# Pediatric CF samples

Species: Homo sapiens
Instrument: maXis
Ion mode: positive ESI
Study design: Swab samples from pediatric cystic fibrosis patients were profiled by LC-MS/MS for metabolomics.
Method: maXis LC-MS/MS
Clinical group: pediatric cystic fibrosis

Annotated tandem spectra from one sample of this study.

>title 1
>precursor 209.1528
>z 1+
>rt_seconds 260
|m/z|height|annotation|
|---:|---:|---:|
|79.0980|0.041||
|91.0526|0.116||
|91.0666|0.046||
|105.0340|1.000|C7H5O+|
|105.0712|0.144||
|107.0499|0.040||
|111.0798|0.048|C7H11O+ (C6H10O lost)|
|115.0543|0.069||
|118.0677|0.039||
|123.0827|0.042||
|148.9899|0.045||
|149.0586|0.077||
|151.1181|0.041||
|184.0040|0.048||
END
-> The ion is C13H21O2+. Estimated probability 0.91.
Possible structures for C13H20O2 [M+H]+ (probability): 10% (2-(1-Propoxyethoxy)ethyl)benzene, CCCOC(C)OCCc1ccccc1 | 90% none of these

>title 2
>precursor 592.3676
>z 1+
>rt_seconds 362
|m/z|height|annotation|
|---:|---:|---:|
|97.1005|0.165|C7H13+|
|125.0960|0.445|C8H13O+|
|171.1012|0.375|C9H15O3+|
|189.1123|0.685|C9H17O4+|
|227.1269|1.000|C12H19O4+|
|228.1320|0.179||
|245.1351|0.347||
|369.2261|0.591|C20H33O6+|
|387.2369|0.825|C20H35O7+|
|388.2403|0.125||
|397.2173|0.174||
|415.2336|0.421|C21H35O8+|
|539.3205|0.233|C29H47O9+ (2 H2O + NH3 lost)|
|557.3333|0.325|C29H49O10+ (H2O + NH3 lost)|
END
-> Likely formula C29H50O11 ([M+NH4]+, ion C29H54NO11+). Estimated probability 0.96.

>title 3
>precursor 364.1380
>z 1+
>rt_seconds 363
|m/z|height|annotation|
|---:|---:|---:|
|77.0407|0.025||
|105.0337|0.871|C7H5O+|
|106.0380|0.057||
|134.9857|0.020||
|149.0595|1.000|C9H9O2+|
|150.0628|0.102||
|152.9957|0.034||
|180.9919|0.031||
|181.0490|0.143|C9H9O4+|
END
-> Likely formula C18H18O7 ([M+NH4]+, ion C18H22NO7+). Likely class: Benzene and substituted derivatives. Estimated probability 0.98.

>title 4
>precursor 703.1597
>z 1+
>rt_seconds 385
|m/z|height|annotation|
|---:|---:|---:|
|133.0865|0.040||
|149.0603|0.051|C6H10FO3+|
|177.1112|0.038||
|337.0993|0.036||
|388.9920|0.030||
|389.0446|0.256||
|389.2170|0.038||
|390.0467|0.070||
|391.0403|0.125||
|407.0548|1.000||
|408.0584|0.234||
|409.0515|0.350||
|410.0508|0.047|C17H13FNO10+|
|426.0678|0.033||
END
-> The ion is best explained as C28H32FN2O18+.

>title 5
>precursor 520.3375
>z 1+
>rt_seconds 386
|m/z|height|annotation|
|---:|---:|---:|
|105.0325|0.155|C7H5O+|
|106.0509|0.042||
|124.9983|0.092||
|149.0590|0.148|C9H9O2+|
|150.0607|0.058||
|163.0745|0.080|C10H11O2+|
|184.0727|1.000|C5H15NO4P+|
|185.0758|0.084||
|334.0907|0.084||
|363.0990|0.067||
|371.0804|0.047||
|475.1101|0.070||
|476.0956|0.040||
|493.1201|0.064||
END
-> Likely formula C26H50NO7P ([M+H]+, ion C26H51NO7P+). Estimated probability 0.90.

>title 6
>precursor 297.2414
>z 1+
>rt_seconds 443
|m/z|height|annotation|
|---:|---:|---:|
|91.0556|0.149||
|95.0847|0.499|C7H11+|
|105.0728|0.162||
|107.0837|0.137||
|109.0984|0.201||
|113.0595|0.220|C6H9O2+|
|117.0713|0.146||
|119.0854|0.305|C9H11+|
|121.1017|0.131|C9H13+|
|135.1150|0.212||
|155.1418|0.152|C10H19O+|
|158.1927|0.140||
|169.1222|1.000|C10H17O2+|
|186.2224|0.150||
END
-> The ion is C18H33O3+. Estimated probability 0.98.
